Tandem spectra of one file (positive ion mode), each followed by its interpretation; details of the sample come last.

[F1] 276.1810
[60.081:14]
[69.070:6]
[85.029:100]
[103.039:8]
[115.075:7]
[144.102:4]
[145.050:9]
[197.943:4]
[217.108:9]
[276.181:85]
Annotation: [M+H]+ of CAR 6:0;O, C13H25NO5 (rule-based lipid annotation). RT = 81 s.
Peaks:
  m/z 60.081 C3H10N+
  m/z 69.070 C5H9+
  m/z 85.029 C4H5O2+
  m/z 103.039 C4H7O3+
  m/z 115.075 C6H11O2+
  m/z 145.050 C6H9O4+
  m/z 217.108 C10H17O5+
  m/z 276.181 precursor

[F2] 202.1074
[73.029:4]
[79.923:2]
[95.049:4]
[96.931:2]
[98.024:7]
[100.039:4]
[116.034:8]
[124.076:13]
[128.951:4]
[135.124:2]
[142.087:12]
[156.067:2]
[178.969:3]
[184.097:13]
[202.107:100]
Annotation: Ion formula C9H16NO4+; adduct and structure open. (p = 1.00). RT = 70 s.
Peaks:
  m/z 73.029 C3H5O2+
  m/z 95.049 C6H7O+
  m/z 98.024 C4H4NO2+
  m/z 100.039 C4H6NO2+
  m/z 116.034 C4H6NO3+
  m/z 124.076 C7H10NO+
  m/z 142.087 C7H12NO2+
  m/z 184.097 C9H14NO3+
  m/z 202.107 precursor

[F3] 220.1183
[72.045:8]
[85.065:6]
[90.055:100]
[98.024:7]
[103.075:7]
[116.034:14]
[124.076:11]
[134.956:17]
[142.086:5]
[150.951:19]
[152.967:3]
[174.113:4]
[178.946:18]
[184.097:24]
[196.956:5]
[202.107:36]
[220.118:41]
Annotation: Putatively pantothenic acid (C9H17NO5, [M+H]+): CC(C)(CO)C(O)C(=O)NCCC(=O)O Stereochemistry is not determined. Compound class: Organic oxygen compounds / Organooxygen compounds. RT = 77 s.
Peaks:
  m/z 72.045 C3H6NO+
  m/z 85.065 C5H9O+
  m/z 90.055 C3H8NO2+
  m/z 98.024 C4H4NO2+
  m/z 103.075 C5H11O2+ from *C(O)C(C)(C)CO
  m/z 116.034 C4H6NO3+ from *C(=O)NCCC(=O)O
  m/z 124.076 C7H10NO+
  m/z 142.086 C7H12NO2+
  m/z 174.113 C8H16NO3+
  m/z 184.097 C9H14NO3+
  m/z 202.107 C9H16NO4+
  m/z 220.118 precursor

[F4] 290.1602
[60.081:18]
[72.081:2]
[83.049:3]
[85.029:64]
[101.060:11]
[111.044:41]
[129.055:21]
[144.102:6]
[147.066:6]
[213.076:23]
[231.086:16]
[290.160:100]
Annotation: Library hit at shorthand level: CAR 6:1;O2 | C13H23NO6 | [M+H]+. Compound class: acylcarnitine. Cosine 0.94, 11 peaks. RT = 65 s.
Peaks:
  m/z 60.081 C3H10N+
  m/z 83.049 C5H7O+
  m/z 85.029 C4H5O2+
  m/z 101.060 C5H9O2+
  m/z 111.044 C6H7O2+
  m/z 129.055 C6H9O3+
  m/z 144.102 C7H14NO2+
  m/z 213.076 C10H13O5+
  m/z 231.086 C10H15O6+
  m/z 290.160 precursor

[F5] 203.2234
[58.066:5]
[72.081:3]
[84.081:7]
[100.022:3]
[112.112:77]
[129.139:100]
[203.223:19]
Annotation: Level 2: Spermine | C10H26N4 | [M+H]+ | C(CCCNCCCN)NCCCN. (Organic nitrogen compounds / Organonitrogen compounds). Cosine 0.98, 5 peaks. RT = 73 s.
Peaks:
  m/z 58.066 C3H8N+
  m/z 72.081 C4H10N+
  m/z 84.081 C5H10N+
  m/z 129.139 C7H17N2+ from *CCCCNCCCN
  m/z 203.223 precursor

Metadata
Sample origin: Mus musculus
Instrument: Q Exactive
Preparation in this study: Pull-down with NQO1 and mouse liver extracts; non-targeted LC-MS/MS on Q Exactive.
This injection: material: liver extract
Title: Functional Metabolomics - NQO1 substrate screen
Tags: Functional Metabolomics, NQO1, Non-targeted LC-MS/MS, Pull-down
MassIVE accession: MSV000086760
